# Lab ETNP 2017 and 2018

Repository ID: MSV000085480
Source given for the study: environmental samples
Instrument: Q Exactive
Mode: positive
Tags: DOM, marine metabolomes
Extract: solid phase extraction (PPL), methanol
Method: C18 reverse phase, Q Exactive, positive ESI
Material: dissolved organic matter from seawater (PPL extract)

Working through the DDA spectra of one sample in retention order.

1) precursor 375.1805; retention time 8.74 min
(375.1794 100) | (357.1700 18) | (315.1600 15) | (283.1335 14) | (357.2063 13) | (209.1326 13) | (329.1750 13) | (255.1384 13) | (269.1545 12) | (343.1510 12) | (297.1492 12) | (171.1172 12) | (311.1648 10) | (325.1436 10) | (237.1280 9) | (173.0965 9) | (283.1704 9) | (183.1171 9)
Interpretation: Ion formula C21H27O6+; adduct and structure open.
Fragment ions: 171.1172: C13H15+; 173.0965: C12H13O+; 183.1171: C14H15+; 209.1326: C16H17+; 237.1280: C17H17O+; 255.1384: C17H19O2+; 269.1545: C18H21O2+; 283.1335: C18H19O3+; 283.1704: C19H23O2+; 297.1492: C19H21O3+; 311.1648: C20H23O3+; 315.1600: C19H23O4+; 325.1436: C20H21O4+; 329.1750: C20H25O4+; 357.1700: C21H25O5+; 375.1794: precursor

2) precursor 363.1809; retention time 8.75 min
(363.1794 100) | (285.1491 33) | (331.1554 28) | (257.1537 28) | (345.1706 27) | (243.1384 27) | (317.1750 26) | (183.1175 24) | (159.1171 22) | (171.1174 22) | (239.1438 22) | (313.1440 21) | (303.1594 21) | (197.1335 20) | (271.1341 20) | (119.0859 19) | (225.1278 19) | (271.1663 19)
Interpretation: Ion C20H27O6+, likely [M+H]+ of C20H26O6; structure open.
Fragment ions: 119.0859: C9H11+; 159.1171: C12H15+; 171.1174: C13H15+; 183.1175: C14H15+; 197.1335: C15H17+; 225.1278: C16H17O+; 239.1438: C17H19O+; 243.1384: C16H19O2+; 257.1537: C17H21O2+; 271.1341: C17H19O3+; 285.1491: C18H21O3+; 303.1594: C18H23O4+; 313.1440: C19H21O4+; 317.1750: C19H25O4+; 331.1554: C19H23O5+; 345.1706: C20H25O5+; 363.1794: precursor

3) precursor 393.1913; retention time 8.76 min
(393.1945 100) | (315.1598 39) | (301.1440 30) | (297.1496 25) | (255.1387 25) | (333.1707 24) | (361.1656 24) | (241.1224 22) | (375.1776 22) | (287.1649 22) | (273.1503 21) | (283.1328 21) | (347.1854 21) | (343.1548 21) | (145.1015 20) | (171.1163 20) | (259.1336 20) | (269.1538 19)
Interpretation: No confident match or formula.

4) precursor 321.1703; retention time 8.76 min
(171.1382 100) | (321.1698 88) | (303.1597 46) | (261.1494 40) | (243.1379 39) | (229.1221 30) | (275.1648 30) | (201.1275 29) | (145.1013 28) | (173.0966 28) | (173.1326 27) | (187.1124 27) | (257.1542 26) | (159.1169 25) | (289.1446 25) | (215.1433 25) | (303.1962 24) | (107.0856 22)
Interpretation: Ion formula C18H25O5+; adduct and structure open.
Fragment ions: 107.0856: C8H11+; 145.1013: C11H13+; 159.1169: C12H15+; 171.1382: C10H19O2+; 173.0966: C12H13O+; 173.1326: C13H17+; 187.1124: C13H15O+; 201.1275: C14H17O+; 215.1433: C15H19O+; 229.1221: C15H17O2+; 243.1379: C16H19O2+; 257.1542: C17H21O2+; 261.1494: C16H21O3+; 275.1648: C17H23O3+; 289.1446: C17H21O4+; 303.1597: C18H23O4+; 321.1698: precursor

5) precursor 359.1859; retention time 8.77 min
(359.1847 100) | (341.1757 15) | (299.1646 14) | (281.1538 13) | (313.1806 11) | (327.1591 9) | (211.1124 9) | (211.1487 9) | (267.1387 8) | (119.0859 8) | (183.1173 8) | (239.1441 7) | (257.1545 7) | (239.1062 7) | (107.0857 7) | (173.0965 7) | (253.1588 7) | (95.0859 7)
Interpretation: Ion formula C21H27O5+; adduct and structure open.
Fragment ions: 95.0859: C7H11+; 107.0857: C8H11+; 119.0859: C9H11+; 173.0965: C12H13O+; 183.1173: C14H15+; 211.1124: C15H15O+; 211.1487: C16H19+; 239.1062: C16H15O2+; 239.1441: C17H19O+; 253.1588: C18H21O+; 257.1545: C17H21O2+; 267.1387: C18H19O2+; 281.1538: C19H21O2+; 299.1646: C19H23O3+; 313.1806: C20H25O3+; 327.1591: C20H23O4+; 341.1757: C21H25O4+; 359.1847: precursor

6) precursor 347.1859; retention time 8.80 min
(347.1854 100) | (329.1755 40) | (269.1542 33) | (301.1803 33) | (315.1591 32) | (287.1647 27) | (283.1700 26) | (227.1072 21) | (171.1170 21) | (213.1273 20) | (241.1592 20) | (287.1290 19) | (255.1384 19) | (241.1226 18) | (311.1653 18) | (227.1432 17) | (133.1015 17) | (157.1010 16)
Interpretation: Ion formula C20H27O5+; adduct and structure open.
Fragment ions: 133.1015: C10H13+; 157.1010: C12H13+; 171.1170: C13H15+; 213.1273: C15H17O+; 227.1072: C15H15O2+; 227.1432: C16H19O+; 241.1226: C16H17O2+; 241.1592: C17H21O+; 255.1384: C17H19O2+; 269.1542: C18H21O2+; 283.1700: C19H23O2+; 287.1290: C17H19O4+; 287.1647: C18H23O3+; 301.1803: C19H25O3+; 311.1653: C20H23O3+; 315.1591: C19H23O4+; 329.1755: C20H25O4+; 347.1854: precursor

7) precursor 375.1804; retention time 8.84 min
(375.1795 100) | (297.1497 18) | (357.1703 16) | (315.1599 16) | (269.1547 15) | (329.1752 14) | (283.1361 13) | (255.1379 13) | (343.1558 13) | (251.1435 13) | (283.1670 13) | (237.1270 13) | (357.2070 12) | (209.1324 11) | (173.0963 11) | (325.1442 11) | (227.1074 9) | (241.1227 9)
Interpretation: Ion formula C21H27O6+; adduct and structure open.
Fragment ions: 173.0963: C12H13O+; 209.1324: C16H17+; 227.1074: C15H15O2+; 237.1270: C17H17O+; 241.1227: C16H17O2+; 251.1435: C18H19O+; 255.1379: C17H19O2+; 269.1547: C18H21O2+; 297.1497: C19H21O3+; 315.1599: C19H23O4+; 325.1442: C20H21O4+; 329.1752: C20H25O4+; 357.1703: C21H25O5+; 375.1795: precursor

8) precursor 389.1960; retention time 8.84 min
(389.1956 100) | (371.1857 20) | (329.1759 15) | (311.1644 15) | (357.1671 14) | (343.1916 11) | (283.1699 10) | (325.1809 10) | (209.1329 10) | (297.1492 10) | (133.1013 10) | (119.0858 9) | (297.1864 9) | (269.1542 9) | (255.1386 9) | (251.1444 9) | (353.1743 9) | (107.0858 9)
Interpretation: Ion formula C22H29O6+; adduct and structure open.
Fragment ions: 107.0858: C8H11+; 119.0858: C9H11+; 133.1013: C10H13+; 209.1329: C16H17+; 251.1444: C18H19O+; 255.1386: C17H19O2+; 269.1542: C18H21O2+; 283.1699: C19H23O2+; 297.1492: C19H21O3+; 297.1864: C20H25O2+; 311.1644: C20H23O3+; 325.1809: C21H25O3+; 329.1759: C20H25O4+; 343.1916: C21H27O4+; 353.1743: C22H25O4+; 371.1857: C22H27O5+; 389.1956: precursor

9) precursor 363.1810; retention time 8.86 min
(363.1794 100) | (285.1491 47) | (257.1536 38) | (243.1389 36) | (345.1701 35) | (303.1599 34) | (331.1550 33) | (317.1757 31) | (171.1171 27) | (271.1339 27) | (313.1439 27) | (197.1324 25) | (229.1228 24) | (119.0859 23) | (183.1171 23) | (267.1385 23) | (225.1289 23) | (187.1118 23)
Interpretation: Ion C20H27O6+, likely [M+H]+ of C20H26O6; structure open.
Fragment ions: 119.0859: C9H11+; 171.1171: C13H15+; 183.1171: C14H15+; 187.1118: C13H15O+; 197.1324: C15H17+; 229.1228: C15H17O2+; 243.1389: C16H19O2+; 257.1536: C17H21O2+; 267.1385: C18H19O2+; 271.1339: C17H19O3+; 285.1491: C18H21O3+; 303.1599: C18H23O4+; 313.1439: C19H21O4+; 317.1757: C19H25O4+; 331.1550: C19H23O5+; 345.1701: C20H25O5+; 363.1794: precursor

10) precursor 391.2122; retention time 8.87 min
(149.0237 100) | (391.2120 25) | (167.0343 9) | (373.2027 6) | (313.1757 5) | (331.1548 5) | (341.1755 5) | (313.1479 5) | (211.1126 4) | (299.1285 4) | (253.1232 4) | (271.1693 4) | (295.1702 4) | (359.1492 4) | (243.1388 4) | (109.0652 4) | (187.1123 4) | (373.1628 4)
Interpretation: Ion formula C22H31O6+; adduct and structure open.
Fragment ions: 149.0237: C8H5O3+; 167.0343: C8H7O4+; 211.1126: C15H15O+; 271.1693: C18H23O2+; 295.1702: C20H23O2+; 331.1548: C19H23O5+; 341.1755: C21H25O4+; 373.2027: C22H29O5+; 391.2120: precursor

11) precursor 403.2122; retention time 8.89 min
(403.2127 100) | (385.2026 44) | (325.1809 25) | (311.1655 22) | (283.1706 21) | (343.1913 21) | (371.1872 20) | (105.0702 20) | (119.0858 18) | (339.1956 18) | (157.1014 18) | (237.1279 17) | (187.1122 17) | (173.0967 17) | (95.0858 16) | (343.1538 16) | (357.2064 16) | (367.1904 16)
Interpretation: Ion formula C23H31O6+; adduct and structure open.
Fragment ions: 95.0858: C7H11+; 105.0702: C8H9+; 119.0858: C9H11+; 157.1014: C12H13+; 173.0967: C12H13O+; 187.1122: C13H15O+; 237.1279: C17H17O+; 283.1706: C19H23O2+; 311.1655: C20H23O3+; 325.1809: C21H25O3+; 339.1956: C22H27O3+; 343.1538: C20H23O5+; 343.1913: C21H27O4+; 357.2064: C22H29O4+; 367.1904: C23H27O4+; 371.1872: C22H27O5+; 385.2026: C23H29O5+; 403.2127: precursor

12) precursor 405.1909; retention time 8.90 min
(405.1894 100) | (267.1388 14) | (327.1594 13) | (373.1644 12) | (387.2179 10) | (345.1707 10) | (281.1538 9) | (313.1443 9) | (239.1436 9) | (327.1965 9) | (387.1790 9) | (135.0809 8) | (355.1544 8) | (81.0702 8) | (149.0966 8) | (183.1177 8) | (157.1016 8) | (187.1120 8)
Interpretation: Ion formula C22H29O7+; adduct and structure open.
Fragment ions: 81.0702: C6H9+; 135.0809: C9H11O+; 149.0966: C10H13O+; 157.1016: C12H13+; 183.1177: C14H15+; 187.1120: C13H15O+; 239.1436: C17H19O+; 267.1388: C18H19O2+; 281.1538: C19H21O2+; 313.1443: C19H21O4+; 327.1594: C20H23O4+; 327.1965: C21H27O3+; 345.1707: C20H25O5+; 355.1544: C21H23O5+; 373.1644: C21H25O6+; 405.1894: precursor

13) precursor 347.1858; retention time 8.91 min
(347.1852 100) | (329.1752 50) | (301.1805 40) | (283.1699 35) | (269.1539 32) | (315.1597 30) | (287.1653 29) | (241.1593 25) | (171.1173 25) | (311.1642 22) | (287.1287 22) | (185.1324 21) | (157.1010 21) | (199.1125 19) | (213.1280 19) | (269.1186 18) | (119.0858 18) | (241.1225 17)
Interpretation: Ion formula C20H27O5+; adduct and structure open.
Fragment ions: 119.0858: C9H11+; 157.1010: C12H13+; 171.1173: C13H15+; 185.1324: C14H17+; 199.1125: C14H15O+; 213.1280: C15H17O+; 241.1225: C16H17O2+; 241.1593: C17H21O+; 269.1186: C17H17O3+; 269.1539: C18H21O2+; 283.1699: C19H23O2+; 287.1287: C17H19O4+; 287.1653: C18H23O3+; 301.1805: C19H25O3+; 311.1642: C20H23O3+; 315.1597: C19H23O4+; 329.1752: C20H25O4+; 347.1852: precursor

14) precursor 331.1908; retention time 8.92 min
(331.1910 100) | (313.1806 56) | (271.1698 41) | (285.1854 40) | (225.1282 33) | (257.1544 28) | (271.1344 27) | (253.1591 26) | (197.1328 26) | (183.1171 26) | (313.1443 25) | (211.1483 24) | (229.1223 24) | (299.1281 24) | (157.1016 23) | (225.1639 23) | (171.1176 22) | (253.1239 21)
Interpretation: Ion formula C20H27O4+; adduct and structure open.
Fragment ions: 157.1016: C12H13+; 171.1176: C13H15+; 183.1171: C14H15+; 197.1328: C15H17+; 211.1483: C16H19+; 225.1282: C16H17O+; 225.1639: C17H21+; 229.1223: C15H17O2+; 253.1591: C18H21O+; 257.1544: C17H21O2+; 271.1698: C18H23O2+; 285.1854: C19H25O2+; 313.1806: C20H25O3+; 331.1910: precursor

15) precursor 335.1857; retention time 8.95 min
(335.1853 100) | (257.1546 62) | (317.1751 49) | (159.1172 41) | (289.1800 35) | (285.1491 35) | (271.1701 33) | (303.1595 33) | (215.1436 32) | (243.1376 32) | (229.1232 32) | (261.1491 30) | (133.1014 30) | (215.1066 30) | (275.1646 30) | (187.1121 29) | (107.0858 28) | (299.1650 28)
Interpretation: Ion formula C19H27O5+; adduct and structure open.
Fragment ions: 107.0858: C8H11+; 133.1014: C10H13+; 159.1172: C12H15+; 187.1121: C13H15O+; 215.1066: C14H15O2+; 215.1436: C15H19O+; 229.1232: C15H17O2+; 243.1376: C16H19O2+; 257.1546: C17H21O2+; 261.1491: C16H21O3+; 271.1701: C18H23O2+; 275.1646: C17H23O3+; 285.1491: C18H21O3+; 289.1800: C18H25O3+; 299.1650: C19H23O3+; 303.1595: C18H23O4+; 317.1751: C19H25O4+; 335.1853: precursor

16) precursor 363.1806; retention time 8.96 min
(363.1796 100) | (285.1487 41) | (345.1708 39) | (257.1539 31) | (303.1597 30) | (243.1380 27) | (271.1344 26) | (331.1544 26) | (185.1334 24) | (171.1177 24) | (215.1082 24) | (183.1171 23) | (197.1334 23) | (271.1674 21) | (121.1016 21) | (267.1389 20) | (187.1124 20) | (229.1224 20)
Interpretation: Ion C20H27O6+, likely [M+H]+ of C20H26O6; structure open.
Fragment ions: 121.1016: C9H13+; 171.1177: C13H15+; 183.1171: C14H15+; 185.1334: C14H17+; 187.1124: C13H15O+; 197.1334: C15H17+; 229.1224: C15H17O2+; 243.1380: C16H19O2+; 257.1539: C17H21O2+; 267.1389: C18H19O2+; 285.1487: C18H21O3+; 303.1597: C18H23O4+; 331.1544: C19H23O5+; 345.1708: C20H25O5+; 363.1796: precursor

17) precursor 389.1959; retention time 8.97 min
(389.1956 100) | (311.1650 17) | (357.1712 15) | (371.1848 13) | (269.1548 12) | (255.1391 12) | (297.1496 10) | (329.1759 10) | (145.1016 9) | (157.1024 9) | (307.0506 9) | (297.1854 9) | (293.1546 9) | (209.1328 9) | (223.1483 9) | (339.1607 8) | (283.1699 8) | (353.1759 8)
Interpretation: Ion formula C22H29O6+; adduct and structure open.
Fragment ions: 145.1016: C11H13+; 157.1024: C12H13+; 209.1328: C16H17+; 223.1483: C17H19+; 255.1391: C17H19O2+; 269.1548: C18H21O2+; 283.1699: C19H23O2+; 293.1546: C20H21O2+; 297.1496: C19H21O3+; 297.1854: C20H25O2+; 311.1650: C20H23O3+; 329.1759: C20H25O4+; 339.1607: C21H23O4+; 353.1759: C22H25O4+; 357.1712: C21H25O5+; 371.1848: C22H27O5+; 389.1956: precursor

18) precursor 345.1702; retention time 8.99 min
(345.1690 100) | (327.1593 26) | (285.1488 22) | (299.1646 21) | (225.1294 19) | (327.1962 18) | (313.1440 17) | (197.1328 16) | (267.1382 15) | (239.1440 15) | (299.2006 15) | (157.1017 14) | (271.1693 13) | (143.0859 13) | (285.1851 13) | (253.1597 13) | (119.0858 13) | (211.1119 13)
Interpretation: Ion formula C20H25O5+; adduct and structure open.
Fragment ions: 119.0858: C9H11+; 143.0859: C11H11+; 157.1017: C12H13+; 197.1328: C15H17+; 211.1119: C15H15O+; 239.1440: C17H19O+; 253.1597: C18H21O+; 267.1382: C18H19O2+; 271.1693: C18H23O2+; 285.1488: C18H21O3+; 299.1646: C19H23O3+; 313.1440: C19H21O4+; 327.1593: C20H23O4+; 345.1690: precursor

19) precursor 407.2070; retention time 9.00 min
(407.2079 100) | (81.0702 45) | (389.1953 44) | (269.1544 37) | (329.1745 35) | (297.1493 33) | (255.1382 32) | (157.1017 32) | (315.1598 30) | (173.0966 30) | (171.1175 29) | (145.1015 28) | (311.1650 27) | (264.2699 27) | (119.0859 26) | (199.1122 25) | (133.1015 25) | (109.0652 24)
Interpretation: Ion C22H31O7+, likely [M+H]+ of C22H30O7; structure open.
Fragment ions: 81.0702: C6H9+; 109.0652: C7H9O+; 119.0859: C9H11+; 133.1015: C10H13+; 145.1015: C11H13+; 157.1017: C12H13+; 171.1175: C13H15+; 173.0966: C12H13O+; 199.1122: C14H15O+; 255.1382: C17H19O2+; 269.1544: C18H21O2+; 297.1493: C19H21O3+; 311.1650: C20H23O3+; 315.1598: C19H23O4+; 329.1745: C20H25O4+; 389.1953: C22H29O6+; 407.2079: precursor

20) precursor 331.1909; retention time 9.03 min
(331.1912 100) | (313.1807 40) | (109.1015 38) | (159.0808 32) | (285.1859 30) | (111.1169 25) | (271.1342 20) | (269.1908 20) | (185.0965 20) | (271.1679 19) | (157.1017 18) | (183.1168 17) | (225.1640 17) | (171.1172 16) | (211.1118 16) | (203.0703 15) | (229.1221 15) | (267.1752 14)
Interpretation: Ion formula C20H27O4+; adduct and structure open.
Fragment ions: 109.1015: C8H13+; 111.1169: C8H15+; 157.1017: C12H13+; 159.0808: C11H11O+; 171.1172: C13H15+; 183.1168: C14H15+; 185.0965: C13H13O+; 203.0703: C12H11O3+; 211.1118: C15H15O+; 225.1640: C17H21+; 229.1221: C15H17O2+; 267.1752: C19H23O+; 269.1908: C19H25O+; 271.1342: C17H19O3+; 285.1859: C19H25O2+; 313.1807: C20H25O3+; 331.1912: precursor

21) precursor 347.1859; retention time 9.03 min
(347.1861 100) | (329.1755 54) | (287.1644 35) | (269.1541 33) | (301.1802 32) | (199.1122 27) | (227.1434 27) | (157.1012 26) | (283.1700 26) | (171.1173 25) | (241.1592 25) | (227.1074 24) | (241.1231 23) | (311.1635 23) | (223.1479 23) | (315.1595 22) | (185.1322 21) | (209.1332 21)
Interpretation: Ion formula C20H27O5+; adduct and structure open.
Fragment ions: 157.1012: C12H13+; 171.1173: C13H15+; 185.1322: C14H17+; 199.1122: C14H15O+; 209.1332: C16H17+; 223.1479: C17H19+; 227.1074: C15H15O2+; 227.1434: C16H19O+; 241.1231: C16H17O2+; 241.1592: C17H21O+; 269.1541: C18H21O2+; 283.1700: C19H23O2+; 287.1644: C18H23O3+; 301.1802: C19H25O3+; 311.1635: C20H23O3+; 315.1595: C19H23O4+; 329.1755: C20H25O4+; 347.1861: precursor

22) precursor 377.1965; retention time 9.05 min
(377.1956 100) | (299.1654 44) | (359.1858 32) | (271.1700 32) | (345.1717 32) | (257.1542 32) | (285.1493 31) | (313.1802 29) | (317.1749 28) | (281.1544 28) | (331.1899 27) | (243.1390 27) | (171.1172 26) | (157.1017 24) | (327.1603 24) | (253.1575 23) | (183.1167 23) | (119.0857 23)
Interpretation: Ion C21H29O6+, likely [M+H]+ of C21H28O6; structure open.
Fragment ions: 119.0857: C9H11+; 157.1017: C12H13+; 171.1172: C13H15+; 183.1167: C14H15+; 243.1390: C16H19O2+; 257.1542: C17H21O2+; 271.1700: C18H23O2+; 281.1544: C19H21O2+; 285.1493: C18H21O3+; 299.1654: C19H23O3+; 313.1802: C20H25O3+; 317.1749: C19H25O4+; 327.1603: C20H23O4+; 331.1899: C20H27O4+; 359.1858: C21H27O5+; 377.1956: precursor

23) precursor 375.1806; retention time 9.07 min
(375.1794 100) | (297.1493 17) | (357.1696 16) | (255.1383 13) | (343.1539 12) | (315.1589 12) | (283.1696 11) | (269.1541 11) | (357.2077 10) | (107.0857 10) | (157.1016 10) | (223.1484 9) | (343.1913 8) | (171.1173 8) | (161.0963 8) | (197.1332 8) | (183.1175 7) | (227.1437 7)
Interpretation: Ion formula C21H27O6+; adduct and structure open.
Fragment ions: 107.0857: C8H11+; 157.1016: C12H13+; 161.0963: C11H13O+; 171.1173: C13H15+; 183.1175: C14H15+; 197.1332: C15H17+; 223.1484: C17H19+; 227.1437: C16H19O+; 255.1383: C17H19O2+; 269.1541: C18H21O2+; 283.1696: C19H23O2+; 297.1493: C19H21O3+; 315.1589: C19H23O4+; 343.1539: C20H23O5+; 357.1696: C21H25O5+; 375.1794: precursor

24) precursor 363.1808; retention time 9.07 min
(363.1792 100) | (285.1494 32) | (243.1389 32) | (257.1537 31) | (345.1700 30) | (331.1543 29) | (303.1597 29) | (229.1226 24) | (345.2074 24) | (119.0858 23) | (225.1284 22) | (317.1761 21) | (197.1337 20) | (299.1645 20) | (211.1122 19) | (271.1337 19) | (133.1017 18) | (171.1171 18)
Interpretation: Ion C20H27O6+, likely [M+H]+ of C20H26O6; structure open.
Fragment ions: 119.0858: C9H11+; 133.1017: C10H13+; 171.1171: C13H15+; 197.1337: C15H17+; 211.1122: C15H15O+; 225.1284: C16H17O+; 229.1226: C15H17O2+; 243.1389: C16H19O2+; 257.1537: C17H21O2+; 271.1337: C17H19O3+; 285.1494: C18H21O3+; 299.1645: C19H23O3+; 303.1597: C18H23O4+; 317.1761: C19H25O4+; 331.1543: C19H23O5+; 345.1700: C20H25O5+; 363.1792: precursor

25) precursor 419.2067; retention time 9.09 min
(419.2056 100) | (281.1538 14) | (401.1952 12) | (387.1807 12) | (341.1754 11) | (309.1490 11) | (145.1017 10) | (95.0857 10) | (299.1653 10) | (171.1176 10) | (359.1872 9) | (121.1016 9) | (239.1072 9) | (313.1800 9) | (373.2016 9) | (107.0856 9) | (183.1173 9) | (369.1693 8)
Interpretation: Ion formula C23H31O7+; adduct and structure open.
Fragment ions: 95.0857: C7H11+; 107.0856: C8H11+; 121.1016: C9H13+; 145.1017: C11H13+; 171.1176: C13H15+; 183.1173: C14H15+; 239.1072: C16H15O2+; 281.1538: C19H21O2+; 299.1653: C19H23O3+; 309.1490: C20H21O3+; 313.1800: C20H25O3+; 341.1754: C21H25O4+; 369.1693: C22H25O5+; 373.2016: C22H29O5+; 387.1807: C22H27O6+; 401.1952: C23H29O6+; 419.2056: precursor

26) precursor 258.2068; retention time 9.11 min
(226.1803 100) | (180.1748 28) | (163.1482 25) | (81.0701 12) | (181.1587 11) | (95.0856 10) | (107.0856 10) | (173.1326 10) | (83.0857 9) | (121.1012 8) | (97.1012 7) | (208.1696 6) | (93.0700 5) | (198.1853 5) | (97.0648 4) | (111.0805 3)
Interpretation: Ion C14H28NO3+, likely [M+H]+ of C14H27NO3; structure open.
Fragment ions: 81.0701: C6H9+; 83.0857: C6H11+; 93.0700: C7H9+; 95.0856: C7H11+; 97.1012: C7H13+; 107.0856: C8H11+; 121.1012: C9H13+; 163.1482: C12H19+; 173.1326: C13H17+; 180.1748: C12H22N+; 181.1587: C12H21O+; 198.1853: C12H24NO+; 208.1696: C13H22NO+; 226.1803: C13H24NO2+
Chance of each structure for C14H27NO3 [M+H]+: COC(=O)CCCCCCCCCCCC(N)=O (in silico) 9%; 14-amino-14-oxotetradecanoic acid, NC(=O)CCCCCCCCCCCCC(=O)O (in silico) 3%; other 88%

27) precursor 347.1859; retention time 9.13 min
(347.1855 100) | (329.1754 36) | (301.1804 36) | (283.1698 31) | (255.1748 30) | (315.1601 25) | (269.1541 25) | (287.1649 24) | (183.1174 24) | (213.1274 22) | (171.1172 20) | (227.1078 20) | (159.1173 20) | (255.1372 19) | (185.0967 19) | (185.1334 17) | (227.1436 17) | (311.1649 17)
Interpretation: Ion formula C20H27O5+; adduct and structure open.
Fragment ions: 159.1173: C12H15+; 171.1172: C13H15+; 183.1174: C14H15+; 185.0967: C13H13O+; 185.1334: C14H17+; 213.1274: C15H17O+; 227.1078: C15H15O2+; 227.1436: C16H19O+; 255.1748: C18H23O+; 269.1541: C18H21O2+; 283.1698: C19H23O2+; 287.1649: C18H23O3+; 301.1804: C19H25O3+; 311.1649: C20H23O3+; 315.1601: C19H23O4+; 329.1754: C20H25O4+; 347.1855: precursor

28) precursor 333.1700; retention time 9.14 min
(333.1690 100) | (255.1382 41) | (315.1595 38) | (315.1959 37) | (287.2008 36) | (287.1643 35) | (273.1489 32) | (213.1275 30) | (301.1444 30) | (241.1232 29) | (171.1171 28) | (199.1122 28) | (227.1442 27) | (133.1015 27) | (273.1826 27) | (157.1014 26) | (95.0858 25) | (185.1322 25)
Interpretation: Ion formula C19H25O5+; adduct and structure open.
Fragment ions: 95.0858: C7H11+; 133.1015: C10H13+; 157.1014: C12H13+; 171.1171: C13H15+; 185.1322: C14H17+; 199.1122: C14H15O+; 213.1275: C15H17O+; 227.1442: C16H19O+; 241.1232: C16H17O2+; 255.1382: C17H19O2+; 273.1489: C17H21O3+; 287.1643: C18H23O3+; 301.1444: C18H21O4+; 315.1595: C19H23O4+; 333.1690: precursor

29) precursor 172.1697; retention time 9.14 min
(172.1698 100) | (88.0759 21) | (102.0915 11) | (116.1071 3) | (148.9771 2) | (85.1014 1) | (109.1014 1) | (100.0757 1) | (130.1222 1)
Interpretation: Ion C10H22NO+, likely [M+H]+ of C10H21NO; structure open.
Fragment ions: 85.1014: C6H13+; 88.0759: C4H10NO+; 100.0757: C5H10NO+; 102.0915: C5H12NO+; 109.1014: C8H13+; 116.1071: C6H14NO+; 172.1698: precursor
Chance of each structure for C10H21NO [M+H]+: Decanamide, CCCCCCCCCC(N)=O 12%; N,N-Dimethyloctanamide, CCCCCCCC(=O)N(C)C 7%; other 81%
